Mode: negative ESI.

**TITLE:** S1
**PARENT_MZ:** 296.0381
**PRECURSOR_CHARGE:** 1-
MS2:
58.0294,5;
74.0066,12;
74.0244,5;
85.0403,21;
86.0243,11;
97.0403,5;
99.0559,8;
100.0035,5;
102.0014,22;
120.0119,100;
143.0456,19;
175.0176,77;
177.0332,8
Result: Fragment formulas: 175.0176 C5H7N2O3S-, 120.0119 C3H6NO2S-, 102.0014 C3H4NOS-. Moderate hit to Cystinylglycine, NC(CSSCC(N)C(=O)NCC(=O)O)C(=O)O; C8H15N3O5S2 as [M-H]-. The formula is firmer than the structure. Belongs to Carboxylic acids and derivatives. RT = 565 s Energy setting: 35.

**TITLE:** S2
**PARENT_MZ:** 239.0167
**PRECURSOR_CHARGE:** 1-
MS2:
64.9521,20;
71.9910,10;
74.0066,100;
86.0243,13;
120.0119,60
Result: Fragments: 120.0119 C3H6NO2S-, 86.0243 C3H4NO2-, 74.0066 C2H4NS-, 64.9521 HS2-. C6H12N2O4S2, seen as [M-H]-. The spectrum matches Cystine, NC(CSSCC(N)C(=O)O)C(=O)O (MSI level 2). Stereochemistry is not determined. Belongs to Organic acids and derivatives > Carboxylic acids and derivatives. RT = 565 s Energy setting: 35.

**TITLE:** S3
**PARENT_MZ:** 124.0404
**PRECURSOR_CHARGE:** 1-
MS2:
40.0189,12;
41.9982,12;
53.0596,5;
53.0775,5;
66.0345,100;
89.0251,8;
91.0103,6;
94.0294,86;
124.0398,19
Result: Composition C6H6NO2-; not identified further. (p = 1.00). RT = 678 s Energy setting: 35.

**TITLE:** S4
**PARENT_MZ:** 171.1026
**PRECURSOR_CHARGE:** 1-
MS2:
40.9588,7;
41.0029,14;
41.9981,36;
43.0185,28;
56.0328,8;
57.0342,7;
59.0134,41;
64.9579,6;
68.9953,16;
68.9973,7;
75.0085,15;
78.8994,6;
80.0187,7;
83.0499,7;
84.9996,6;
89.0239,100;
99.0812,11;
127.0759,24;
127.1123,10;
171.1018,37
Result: Composition C9H15O3-; not identified further. (p = 1.00). RT = 769 s Energy setting: 35.

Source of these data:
Source: Homo sapiens
Mass spectrometer: Thermo Orbitrap Fusion Lumos Tribrid
Clinical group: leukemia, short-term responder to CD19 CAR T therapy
Time: day 28 after CAR T infusion
Treatment: CD19 CAR T cell therapy
Method: HILIC negative
Material: bone marrow serum
Sample: outcome: Short term responders
Project: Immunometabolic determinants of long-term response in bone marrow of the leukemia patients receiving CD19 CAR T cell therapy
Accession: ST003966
